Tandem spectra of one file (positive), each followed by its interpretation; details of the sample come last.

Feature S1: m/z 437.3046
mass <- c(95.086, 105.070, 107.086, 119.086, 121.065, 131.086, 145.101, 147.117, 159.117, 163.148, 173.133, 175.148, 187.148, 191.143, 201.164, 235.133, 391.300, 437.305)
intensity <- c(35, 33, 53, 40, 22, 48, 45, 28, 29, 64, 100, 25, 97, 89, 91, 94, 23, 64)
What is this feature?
Composition C29H41O3+; not identified further. (p = 1.00). It comes off at 3.8 min.
Peak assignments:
  95.086 C7H11+
  105.070 C8H9+
  107.086 C8H11+
  119.086 C9H11+
  121.065 C8H9O+
  131.086 C10H11+
  145.101 C11H13+
  147.117 C11H15+
  159.117 C12H15+
  163.148 C12H19+
  173.133 C13H17+
  175.148 C13H19+
  187.148 C14H19+
  191.143 C13H19O+
  201.164 C15H21+
  235.133 C14H19O3+
  391.300 C28H39O+ loss of CH2O2
  437.305 precursor

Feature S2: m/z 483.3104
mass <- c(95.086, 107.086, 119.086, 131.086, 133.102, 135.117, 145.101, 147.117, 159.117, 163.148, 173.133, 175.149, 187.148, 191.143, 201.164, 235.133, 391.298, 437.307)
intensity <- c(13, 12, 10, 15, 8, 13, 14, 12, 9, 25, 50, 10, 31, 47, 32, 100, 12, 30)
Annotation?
Composition C30H43O5+; not identified further. Likely class: Prenol lipids. (p = 0.99). It comes off at 3.8 min.
Peak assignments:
  95.086 C7H11+
  107.086 C8H11+
  119.086 C9H11+
  131.086 C10H11+
  133.102 C10H13+
  135.117 C10H15+
  145.101 C11H13+
  147.117 C11H15+
  159.117 C12H15+
  163.148 C12H19+
  173.133 C13H17+
  175.149 C13H19+
  187.148 C14H19+
  191.143 C13H19O+
  201.164 C15H21+
  235.133 C14H19O3+
  437.307 C29H41O3+ loss of CH2O2

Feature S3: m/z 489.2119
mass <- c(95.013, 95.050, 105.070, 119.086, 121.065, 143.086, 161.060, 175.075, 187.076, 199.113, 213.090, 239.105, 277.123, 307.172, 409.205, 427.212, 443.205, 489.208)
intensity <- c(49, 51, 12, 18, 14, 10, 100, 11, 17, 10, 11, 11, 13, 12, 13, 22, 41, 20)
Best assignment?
Composition C26H33O9+; not identified further. (p = 1.00). It comes off at 3.9 min.
Peak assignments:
  95.013 C5H3O2+
  95.050 C6H7O+
  105.070 C8H9+
  119.086 C9H11+
  121.065 C8H9O+
  143.086 C11H11+
  161.060 C10H9O2+
  175.075 C11H11O2+
  187.076 C12H11O2+
  199.113 C14H15O+
  277.123 C19H17O2+
  427.212 C25H31O6+ loss of CH2O3
  489.208 precursor

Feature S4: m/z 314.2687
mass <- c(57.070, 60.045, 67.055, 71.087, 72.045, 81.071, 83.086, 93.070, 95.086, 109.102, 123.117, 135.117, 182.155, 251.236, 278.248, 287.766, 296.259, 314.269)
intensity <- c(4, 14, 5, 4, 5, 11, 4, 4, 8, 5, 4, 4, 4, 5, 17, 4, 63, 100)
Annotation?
C18H36NO3+; most likely C18H35NO3 as [M+H]+. No structure assigned. (p = 0.82). It comes off at 4.0 min.
Candidates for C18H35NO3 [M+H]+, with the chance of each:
  Prosopinine, CCC(=O)CCCCCCCCCC1CCC(O)C(CO)N1 10%
  CC1NC(CCCCCCCCCCCC(=O)O)CCC1O 6%
  something else 84%
Peak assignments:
  57.070 C4H9+
  60.045 C2H6NO+
  67.055 C5H7+
  71.087 C5H11+
  72.045 C3H6NO+
  81.071 C6H9+
  83.086 C6H11+
  93.070 C7H9+
  95.086 C7H11+
  109.102 C8H13+
  123.117 C9H15+
  135.117 C10H15+
  182.155 C11H20NO+
  278.248 C18H32NO+ loss of 2 H2O
  296.259 C18H34NO2+ loss of H2O
  314.269 precursor

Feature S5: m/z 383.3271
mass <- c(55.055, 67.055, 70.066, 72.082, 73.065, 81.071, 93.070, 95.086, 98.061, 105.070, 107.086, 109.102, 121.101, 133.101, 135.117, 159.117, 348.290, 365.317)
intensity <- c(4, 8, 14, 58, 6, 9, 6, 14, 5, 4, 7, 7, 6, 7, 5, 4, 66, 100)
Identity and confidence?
C22H43N2O3+; most likely C22H42N2O3 as [M+H]+. No structure assigned. (p = 0.98). It comes off at 4.0 min.
Peak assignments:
  67.055 C5H7+
  70.066 C4H8N+
  72.082 C4H10N+
  73.065 C4H9O+
  81.071 C6H9+
  93.070 C7H9+
  95.086 C7H11+
  98.061 C5H8NO+
  105.070 C8H9+
  107.086 C8H11+
  109.102 C8H13+
  121.101 C9H13+
  133.101 C10H13+
  135.117 C10H15+
  159.117 C12H15+
  348.290 C22H38NO2+ loss of H2O + NH3
  365.317 C22H41N2O2+ loss of H2O

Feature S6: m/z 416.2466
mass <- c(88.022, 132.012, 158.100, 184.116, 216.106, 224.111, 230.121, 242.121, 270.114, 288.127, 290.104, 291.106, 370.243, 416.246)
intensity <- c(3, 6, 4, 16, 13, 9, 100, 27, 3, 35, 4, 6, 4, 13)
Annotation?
C21H38NO5S+ fits the precursor and fragments; [M+H]+ of C21H37NO5S. Structure not assigned. It comes off at 4.0 min.
Peak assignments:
  132.012 C4H6NO2S+
  184.116 C10H18NS+
  216.106 C10H18NO2S+
  224.111 C12H18NOS+
  230.121 C11H20NO2S+
  242.121 C12H20NO2S+
  288.127 C13H22NO4S+
  416.246 precursor

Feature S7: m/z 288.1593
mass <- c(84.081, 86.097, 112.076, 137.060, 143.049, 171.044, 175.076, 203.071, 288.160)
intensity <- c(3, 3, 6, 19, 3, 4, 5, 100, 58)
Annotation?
Composition C17H22NO3+; not identified further. Likely class: Phenols. (p = 1.00). It comes off at 4.0 min.
Peak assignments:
  112.076 C6H10NO+
  137.060 C8H9O2+
  175.076 C11H11O2+
  203.071 C12H11O3+ loss of C5H11N
  288.160 precursor

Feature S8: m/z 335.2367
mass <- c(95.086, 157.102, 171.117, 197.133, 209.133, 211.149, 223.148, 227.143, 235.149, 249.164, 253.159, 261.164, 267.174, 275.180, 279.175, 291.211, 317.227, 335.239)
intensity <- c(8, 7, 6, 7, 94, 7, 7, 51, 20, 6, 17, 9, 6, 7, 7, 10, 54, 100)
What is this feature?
Ion formula probably C24H31O+. May be an in-source fragment. (p = 0.85). It comes off at 4.0 min.
Peak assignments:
  95.086 C7H11+
  157.102 C12H13+
  171.117 C13H15+
  197.133 C15H17+
  209.133 C16H17+
  211.149 C16H19+
  223.148 C17H19+
  227.143 C16H19O+
  235.149 C18H19+
  253.159 C18H21O+ loss of C6H10
  275.180 C21H23+ loss of C3H8O
  279.175 C20H23O+ loss of C4H8
  291.211 C22H27+ loss of C2H4O
  317.227 C24H29+ loss of H2O
  335.239 precursor

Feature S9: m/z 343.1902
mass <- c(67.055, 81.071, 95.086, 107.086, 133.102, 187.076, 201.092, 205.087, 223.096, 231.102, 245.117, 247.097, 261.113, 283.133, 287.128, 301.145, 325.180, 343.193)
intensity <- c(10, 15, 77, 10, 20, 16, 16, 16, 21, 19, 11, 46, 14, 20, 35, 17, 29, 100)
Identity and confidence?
Composition C21H27O4+; not identified further. (p = 0.97). It comes off at 4.0 min.
Peak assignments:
  67.055 C5H7+
  81.071 C6H9+
  95.086 C7H11+
  107.086 C8H11+
  133.102 C10H13+
  187.076 C12H11O2+
  201.092 C13H13O2+
  205.087 C12H13O3+
  231.102 C14H15O3+
  245.117 C15H17O3+ loss of C6H10O
  247.097 C14H15O4+ loss of C7H12
  261.113 C15H17O4+ loss of C6H10
  283.133 C18H19O3+ loss of C3H8O
  287.128 C17H19O4+ loss of C4H8
  301.145 C18H21O4+ loss of C3H6
  325.180 C21H25O3+ loss of H2O
  343.193 precursor

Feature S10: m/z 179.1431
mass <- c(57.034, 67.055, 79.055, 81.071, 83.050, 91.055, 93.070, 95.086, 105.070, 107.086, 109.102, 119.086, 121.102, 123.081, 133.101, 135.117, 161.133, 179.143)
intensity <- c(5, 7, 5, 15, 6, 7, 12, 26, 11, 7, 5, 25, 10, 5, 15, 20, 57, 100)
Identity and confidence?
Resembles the [M+H-2H2O]+ spectrum of 10-Hydroxydecanoic acid (O=C(O)CCCCCCCCCO, m/z 153.1274); the precursor differs by +C2H2. That gives C12H19O+. Most simply C2H2 more (two carbons and a double bond), position undetermined. The formula is firmer than the structure. It comes off at 4.1 min.
Peak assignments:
  57.034 C3H5O+
  67.055 C5H7+
  79.055 C6H7+
  81.071 C6H9+ loss of C6H10O
  83.050 C5H7O+ loss of C7H12
  91.055 C7H7+ loss of C5H12O
  93.070 C7H9+ loss of C5H10O
  95.086 C7H11+ loss of C5H8O
  105.070 C8H9+ loss of C4H10O
  107.086 C8H11+ loss of C4H8O
  109.102 C8H13+ loss of C4H6O
  119.086 C9H11+ loss of C3H8O
  121.102 C9H13+ loss of C3H6O
  123.081 C8H11O+ loss of C4H8
  133.101 C10H13+ loss of C2H6O
  135.117 C10H15+ loss of C2H4O
  161.133 C12H17+ loss of H2O
  179.143 precursor

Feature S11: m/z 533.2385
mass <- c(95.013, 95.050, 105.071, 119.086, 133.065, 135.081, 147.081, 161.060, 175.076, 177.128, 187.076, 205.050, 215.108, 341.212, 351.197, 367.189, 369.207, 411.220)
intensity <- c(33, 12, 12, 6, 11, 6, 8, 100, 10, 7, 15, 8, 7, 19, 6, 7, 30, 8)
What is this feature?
C28H37O10+; most likely C28H36O10 as [M+H]+. No structure assigned. (p = 0.93). It comes off at 4.2 min.
Candidates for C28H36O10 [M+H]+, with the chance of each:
  Nomilinic acid, CC(=O)OC(CC(=O)O)C1(C)C(C(C)(C)O)CC(=O)C2(C)C1CCC1(C)C(c3ccoc3)OC(=O)C3OC312 31%
  CC(=O)OC1CC2C(C)(C)OC(=O)CC(O)C2(C)C2C(O)CC3(C)C(c4ccoc4)OC(=O)C4OC43C12C 7%
  CC(=O)OC(C)(C)C1C(=O)CC2(C)C(CCC3(C)C(c4ccoc4)OC(=O)C4OC432)C1(C)C(O)CC(=O)O 6%
  something else 56%
Peak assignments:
  95.013 C5H3O2+
  95.050 C6H7O+
  105.071 C8H9+
  119.086 C9H11+
  133.065 C9H9O+
  135.081 C9H11O+
  147.081 C10H11O+
  161.060 C10H9O2+
  175.076 C11H11O2+
  177.128 C12H17O+
  187.076 C12H11O2+
  205.050 C11H9O4+
  215.108 C14H15O2+
  341.212 C22H29O3+
  351.197 C23H27O3+
  369.207 C23H29O4+
  411.220 C25H31O5+

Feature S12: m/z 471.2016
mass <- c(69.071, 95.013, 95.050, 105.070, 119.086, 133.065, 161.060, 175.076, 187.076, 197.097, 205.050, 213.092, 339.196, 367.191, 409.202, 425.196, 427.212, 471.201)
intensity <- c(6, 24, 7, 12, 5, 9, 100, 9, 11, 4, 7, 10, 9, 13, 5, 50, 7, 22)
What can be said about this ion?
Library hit: Limonin; C26H30O8; [M+H]+; CC1(C)OC2CC(=O)OCC23C1CC(=O)C1(C)C3CCC2(C)C(c3ccoc3)OC(=O)C3OC321. Stereochemistry is not determined. Class: Lipids and lipid-like molecules / Prenol lipids. It comes off at 4.2 min.
Peak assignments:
  69.071 C5H9+
  95.013 C5H3O2+
  95.050 C6H7O+
  105.070 C8H9+
  119.086 C9H11+
  133.065 C9H9O+
  161.060 C10H9O2+
  175.076 C11H11O2+
  187.076 C12H11O2+
  197.097 C14H13O+
  205.050 C11H9O4+
  213.092 C14H13O2+
  339.196 C22H27O3+
  367.191 C23H27O4+
  409.202 C25H29O5+ loss of CH2O3
  425.196 C25H29O6+ loss of CH2O2
  427.212 C25H31O6+ loss of CO2
  471.201 precursor

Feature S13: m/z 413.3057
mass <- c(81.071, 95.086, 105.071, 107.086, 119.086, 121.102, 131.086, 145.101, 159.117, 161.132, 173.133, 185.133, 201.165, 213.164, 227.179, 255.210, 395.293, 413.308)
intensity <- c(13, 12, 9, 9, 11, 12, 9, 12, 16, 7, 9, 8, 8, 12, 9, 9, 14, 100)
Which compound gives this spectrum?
Composition C27H41O3+; not identified further. Likely class: Steroids and steroid derivatives. (p = 1.00). It comes off at 4.3 min.
Candidates, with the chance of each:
  Calcipotriol, C=C1C(=CC=C2CCCC3(C)C2CCC3C(C)C=CC(O)C2CC2)CC(O)CC1O as [M+H]+ 28%
  CC(CC(=O)OCC=CCO)C1CCC2C3C(O)CC4CC(O)CCC4(C)C3CCC12C as [M+H-2H2O]+ 12%
  CC(CC(=O)OCC=CCO)C1CCC2C3CCC4CC(O)CCC4(C)C3CC(O)C12C as [M+H-2H2O]+ 6%
  CC(C=CCC(C)C1CCC2C3C(O)CC4CC(O)CCC4(C)C3CC(O)C12C)C(=O)O as [M+H-2H2O]+ 5%
  something else 49%
Peak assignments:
  81.071 C6H9+
  95.086 C7H11+
  105.071 C8H9+
  107.086 C8H11+
  119.086 C9H11+
  121.102 C9H13+
  131.086 C10H11+
  145.101 C11H13+
  159.117 C12H15+
  161.132 C12H17+
  173.133 C13H17+
  185.133 C14H17+
  201.165 C15H21+
  213.164 C16H21+
  413.308 precursor

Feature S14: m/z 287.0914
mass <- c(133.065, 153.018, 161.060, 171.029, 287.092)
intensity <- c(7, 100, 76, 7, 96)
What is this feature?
[M+H]+ of isosakuranetin (C16H14O5); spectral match. c1(OC)ccc(C2CC(=O)c3c(O)cc(O)cc3O2)cc1. Compound class: Phenylpropanoids and polyketides / Flavonoids. It comes off at 4.3 min.
Peak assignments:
  133.065 C9H9O+
  153.018 C7H5O4+
  161.060 C10H9O2+
  171.029 C7H7O5+
  287.092 precursor

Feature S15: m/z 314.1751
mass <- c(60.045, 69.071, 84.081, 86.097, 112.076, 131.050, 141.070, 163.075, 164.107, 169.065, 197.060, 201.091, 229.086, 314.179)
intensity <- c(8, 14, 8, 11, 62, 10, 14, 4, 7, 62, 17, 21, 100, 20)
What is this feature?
Composition C19H24NO3+; not identified further. Likely class: Phenols. (p = 1.00). It comes off at 4.4 min.
Peak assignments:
  60.045 C2H6NO+
  69.071 C5H9+
  84.081 C5H10N+
  86.097 C5H12N+
  112.076 C6H10NO+
  131.050 C9H7O+
  141.070 C11H9+
  163.075 C10H11O2+
  164.107 C10H14NO+
  169.065 C12H9O+
  197.060 C13H9O2+
  201.091 C13H13O2+
  229.086 C14H13O3+ loss of C5H11N
  314.179 precursor

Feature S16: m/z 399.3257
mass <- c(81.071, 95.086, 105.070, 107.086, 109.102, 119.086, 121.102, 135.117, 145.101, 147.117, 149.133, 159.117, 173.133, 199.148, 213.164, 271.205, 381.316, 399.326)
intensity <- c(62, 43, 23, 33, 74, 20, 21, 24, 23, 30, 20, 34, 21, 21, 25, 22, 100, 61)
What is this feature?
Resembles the [M+H-H2O]+ spectrum of 22R-hydroxycholesterol (LMST01010086) (CC(C)CCC(O)C(C)C1CCC2C3CC=C4CC(O)CCC4(C)C3CCC12C, m/z 385.3465); the precursor differs by +O -H2. Ion formula C27H43O2+. Probably CH2 oxidized to a carbonyl; the site is not known. The link is tentative. It comes off at 4.6 min.
Peak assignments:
  81.071 C6H9+
  95.086 C7H11+
  105.070 C8H9+
  107.086 C8H11+
  109.102 C8H13+
  119.086 C9H11+
  121.102 C9H13+
  135.117 C10H15+
  145.101 C11H13+
  147.117 C11H15+
  149.133 C11H17+
  159.117 C12H15+
  173.133 C13H17+
  199.148 C15H19+
  213.164 C16H21+
  381.316 C27H41O+ loss of H2O
  399.326 precursor

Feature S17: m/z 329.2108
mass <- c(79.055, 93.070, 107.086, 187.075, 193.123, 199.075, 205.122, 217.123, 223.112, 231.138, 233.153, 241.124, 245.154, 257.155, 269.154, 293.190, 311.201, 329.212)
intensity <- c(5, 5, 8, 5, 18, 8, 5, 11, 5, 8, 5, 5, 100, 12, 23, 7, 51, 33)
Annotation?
Composition C21H29O3+; not identified further. (p = 1.00). It comes off at 4.6 min.
Peak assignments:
  79.055 C6H7+
  93.070 C7H9+
  107.086 C8H11+
  187.075 C12H11O2+
  193.123 C12H17O2+
  199.075 C13H11O2+
  217.123 C14H17O2+
  241.124 C16H17O2+ loss of C5H12O
  245.154 C16H21O2+ loss of C5H8O
  257.155 C17H21O2+ loss of C4H8O
  269.154 C18H21O2+ loss of C3H8O
  293.190 C21H25O+ loss of 2 H2O
  311.201 C21H27O2+ loss of H2O
  329.212 precursor

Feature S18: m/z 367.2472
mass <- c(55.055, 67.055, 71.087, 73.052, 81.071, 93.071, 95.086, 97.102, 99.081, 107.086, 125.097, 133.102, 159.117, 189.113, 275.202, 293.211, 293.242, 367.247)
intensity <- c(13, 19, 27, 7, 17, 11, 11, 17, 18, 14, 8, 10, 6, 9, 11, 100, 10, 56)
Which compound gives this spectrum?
Composition C21H35O5+; not identified further. (p = 0.96). It comes off at 4.8 min.
Peak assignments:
  55.055 C4H7+
  67.055 C5H7+
  71.087 C5H11+
  81.071 C6H9+
  93.071 C7H9+
  95.086 C7H11+
  97.102 C7H13+
  99.081 C6H11O+
  107.086 C8H11+
  125.097 C8H13O+
  133.102 C10H13+
  159.117 C12H15+
  189.113 C9H17O4+
  275.202 C18H27O2+ loss of C3H8O3
  293.211 C18H29O3+ loss of C3H6O2
  367.247 precursor

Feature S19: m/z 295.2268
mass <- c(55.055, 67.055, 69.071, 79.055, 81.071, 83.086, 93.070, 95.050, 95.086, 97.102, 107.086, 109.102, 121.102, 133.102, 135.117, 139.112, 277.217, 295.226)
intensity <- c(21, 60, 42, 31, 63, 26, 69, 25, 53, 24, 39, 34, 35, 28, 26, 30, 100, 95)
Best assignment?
[M+H]+ of FA 18:3;O, C18H30O3; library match, given at the level the spectrum supports. The places of the oxygens and of any double bond are not determined. (fatty acid). It comes off at 4.8 min.
Peak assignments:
  55.055 C4H7+
  67.055 C5H7+
  69.071 C5H9+
  79.055 C6H7+
  81.071 C6H9+
  83.086 C6H11+
  93.070 C7H9+
  95.050 C6H7O+
  95.086 C7H11+
  97.102 C7H13+
  107.086 C8H11+
  109.102 C8H13+
  121.102 C9H13+
  133.102 C10H13+
  135.117 C10H15+
  277.217 C18H29O2+ loss of H2O
  295.226 precursor

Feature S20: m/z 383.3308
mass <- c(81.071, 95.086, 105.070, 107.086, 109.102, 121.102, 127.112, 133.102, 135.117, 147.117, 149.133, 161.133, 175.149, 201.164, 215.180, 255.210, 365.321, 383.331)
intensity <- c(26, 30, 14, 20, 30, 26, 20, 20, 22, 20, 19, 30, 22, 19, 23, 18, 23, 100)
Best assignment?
[M+H-H2O]+ of 24-oxocholesterol (LMST01010133) (C27H44O2); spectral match. CC(C)C(=O)CCC(C)C1CCC2C3CC=C4CC(O)CCC4(C)C3CCC12C Stereochemistry is not determined. Compound class: Steroids and steroid derivatives. It comes off at 4.8 min.
Peak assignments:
  81.071 C6H9+
  95.086 C7H11+
  105.070 C8H9+
  107.086 C8H11+
  109.102 C8H13+
  121.102 C9H13+
  127.112 C8H15O+ (piece *C(C)CCC(=O)C(C)C)
  133.102 C10H13+
  135.117 C10H15+
  147.117 C11H15+
  149.133 C11H17+
  161.133 C12H17+
  175.149 C13H19+
  201.164 C15H21+
  215.180 C16H23+
  365.321 C27H41+ loss of H2O
  383.331 precursor

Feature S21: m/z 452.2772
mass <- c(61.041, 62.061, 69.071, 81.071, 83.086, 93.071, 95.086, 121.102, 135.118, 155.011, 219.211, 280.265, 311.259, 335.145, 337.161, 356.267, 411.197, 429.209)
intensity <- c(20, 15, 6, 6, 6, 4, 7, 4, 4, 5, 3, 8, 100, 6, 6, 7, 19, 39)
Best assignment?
lysophosphatidylethanolamine; LPE 16:1; C21H42NO7P; [M+H]+. The chain is known only by its carbons and double bonds. It comes off at 4.9 min.
Peak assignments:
  62.061 C2H8NO+
  69.071 C5H9+
  81.071 C6H9+
  83.086 C6H11+
  93.071 C7H9+
  95.086 C7H11+
  121.102 C9H13+
  155.011 C3H8O5P+
  280.265 C18H34NO+
  311.259 C19H35O3+

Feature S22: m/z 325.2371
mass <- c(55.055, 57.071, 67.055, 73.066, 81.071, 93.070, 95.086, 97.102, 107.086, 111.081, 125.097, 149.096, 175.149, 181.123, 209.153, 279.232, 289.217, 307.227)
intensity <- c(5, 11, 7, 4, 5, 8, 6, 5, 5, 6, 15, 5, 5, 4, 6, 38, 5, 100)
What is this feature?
C19H33O4+; most likely C19H32O4 as [M+H]+. No structure assigned. (p = 0.97). It comes off at 5.0 min.
Peak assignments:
  55.055 C4H7+
  57.071 C4H9+
  67.055 C5H7+
  73.066 C4H9O+
  81.071 C6H9+
  93.070 C7H9+
  95.086 C7H11+
  97.102 C7H13+
  107.086 C8H11+
  111.081 C7H11O+
  125.097 C8H13O+
  149.096 C10H13O+
  175.149 C13H19+
  181.123 C11H17O2+
  279.232 C18H31O2+ loss of CH2O2
  289.217 C19H29O2+ loss of 2 H2O
  307.227 C19H31O3+ loss of H2O

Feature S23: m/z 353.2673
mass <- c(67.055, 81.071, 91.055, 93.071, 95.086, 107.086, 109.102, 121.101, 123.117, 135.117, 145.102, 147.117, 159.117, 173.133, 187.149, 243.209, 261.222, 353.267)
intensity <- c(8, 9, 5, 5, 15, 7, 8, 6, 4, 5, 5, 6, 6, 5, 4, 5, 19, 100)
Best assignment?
Level 3: C21H36O4 | [M+H]+ | MG 18:3 or isomer. Class: monoacylglycerol. It comes off at 5.1 min.
Peak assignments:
  67.055 C5H7+
  81.071 C6H9+
  91.055 C7H7+
  93.071 C7H9+
  95.086 C7H11+
  107.086 C8H11+
  109.102 C8H13+
  121.101 C9H13+
  123.117 C9H15+
  135.117 C10H15+
  145.102 C11H13+
  147.117 C11H15+
  159.117 C12H15+
  173.133 C13H17+
  187.149 C14H19+
  261.222 C18H29O+ loss of C3H8O3
  353.267 precursor

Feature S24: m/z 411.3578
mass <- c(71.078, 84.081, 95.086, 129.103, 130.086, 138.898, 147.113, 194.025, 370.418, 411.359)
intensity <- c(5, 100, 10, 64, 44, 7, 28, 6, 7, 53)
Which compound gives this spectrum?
C24H47N2O3+; most likely C24H46N2O3 as [M+H]+. No structure assigned. Likely class: Carboxylic acids and derivatives. (p = 0.99). It comes off at 5.1 min.
Peak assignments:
  84.081 C5H10N+
  95.086 C7H11+
  129.103 C6H13N2O+
  130.086 C6H12NO2+
  147.113 C6H15N2O2+
  411.359 precursor

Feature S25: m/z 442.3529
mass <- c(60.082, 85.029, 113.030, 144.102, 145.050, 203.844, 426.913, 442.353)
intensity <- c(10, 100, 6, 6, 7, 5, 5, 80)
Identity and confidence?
Level 3: CAR 18:1;O | C25H47NO5 | [M+H]+. The places of the oxygens and of any double bond are not determined. It comes off at 5.1 min.
Peak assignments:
  60.082 C3H10N+
  85.029 C4H5O2+
  144.102 C7H14NO2+
  145.050 C6H9O4+
  442.353 precursor

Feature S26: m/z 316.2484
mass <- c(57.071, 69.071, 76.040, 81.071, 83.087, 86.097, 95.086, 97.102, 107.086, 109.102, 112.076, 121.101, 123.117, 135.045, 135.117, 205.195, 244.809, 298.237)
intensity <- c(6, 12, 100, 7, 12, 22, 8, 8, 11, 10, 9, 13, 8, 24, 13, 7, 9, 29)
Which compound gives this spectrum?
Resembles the [M+H]+ spectrum of 3-hydroxytetradecanoyl glycine (CCCCCCCCCCCC(O)CC(=O)NCC(=O)O, m/z 302.2326); the precursor differs by +CH2. Ion C17H34NO4+, neutral C17H33NO4. The link is tentative. It comes off at 5.2 min.
Peak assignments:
  57.071 C4H9+
  69.071 C5H9+
  76.040 C2H6NO2+
  81.071 C6H9+
  83.087 C6H11+
  95.086 C7H11+
  97.102 C7H13+
  107.086 C8H11+
  109.102 C8H13+
  121.101 C9H13+
  123.117 C9H15+
  135.117 C10H15+
  205.195 C15H25+

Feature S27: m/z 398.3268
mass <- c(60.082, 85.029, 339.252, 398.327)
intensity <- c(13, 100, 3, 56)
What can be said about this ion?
Composition C23H44NO4+; not identified further. Likely class: Fatty Acyls. (p = 1.00). It comes off at 5.2 min.
Peak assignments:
  60.082 C3H10N+
  85.029 C4H5O2+
  398.327 precursor

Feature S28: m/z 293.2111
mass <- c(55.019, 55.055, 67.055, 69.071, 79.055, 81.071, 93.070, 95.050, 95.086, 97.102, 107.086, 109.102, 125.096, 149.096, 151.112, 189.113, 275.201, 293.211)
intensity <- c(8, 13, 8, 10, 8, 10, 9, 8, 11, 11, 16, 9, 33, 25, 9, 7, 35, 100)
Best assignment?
Composition C18H29O3+; not identified further. Likely class: Fatty Acyls. (p = 1.00). It comes off at 5.2 min.
Peak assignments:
  55.019 C3H3O+
  55.055 C4H7+
  67.055 C5H7+
  69.071 C5H9+
  79.055 C6H7+
  81.071 C6H9+
  93.070 C7H9+
  95.050 C6H7O+
  95.086 C7H11+
  97.102 C7H13+
  107.086 C8H11+
  109.102 C8H13+
  125.096 C8H13O+
  149.096 C10H13O+
  151.112 C10H15O+
  275.201 C18H27O2+ loss of H2O
  293.211 precursor

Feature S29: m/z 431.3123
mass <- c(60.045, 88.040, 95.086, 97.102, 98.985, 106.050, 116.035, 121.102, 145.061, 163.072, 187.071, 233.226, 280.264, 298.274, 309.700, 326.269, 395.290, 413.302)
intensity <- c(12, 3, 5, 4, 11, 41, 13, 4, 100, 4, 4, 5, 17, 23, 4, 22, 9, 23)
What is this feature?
C22H43N2O6+; most likely C22H42N2O6 as [M+H]+. No structure assigned. Likely class: Carboxylic acids and derivatives. (p = 0.99). It comes off at 5.2 min.
Candidates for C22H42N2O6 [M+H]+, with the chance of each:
  N-3-hydroxy-13-methyl-hexadecanoyl glycyl-serine, CC(C)CCCCCCCCCCCC(O)CC(=O)NCC(=O)NC(CO)C(=O)O 30%
  CCCCCCCCCCCCCCC(O)CC(=O)NCC(=O)NC(CO)C(=O)O (in silico) 3%
  CCCC(C)CCCCCCCCCC(O)CC(=O)NCC(=O)NC(CO)C(=O)O 3%
  something else 64%
Peak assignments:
  60.045 C2H6NO+
  95.086 C7H11+
  106.050 C3H8NO3+
  116.035 C4H6NO3+
  145.061 C5H9N2O3+
  187.071 C7H11N2O4+
  280.264 C18H34NO+
  298.274 C18H36NO2+
  326.269 C19H36NO3+
  413.302 C22H41N2O5+ loss of H2O

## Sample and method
Organism: Homo sapiens
Instrument: Q Exactive
Run details: extract: methanol-water (1:1); time: visit T1; method: C18 reverse phase, ESI positive, Q Exactive; clinical group: rheumatoid arthritis; material: feces; treatment: anti-inflammatory diet
Project: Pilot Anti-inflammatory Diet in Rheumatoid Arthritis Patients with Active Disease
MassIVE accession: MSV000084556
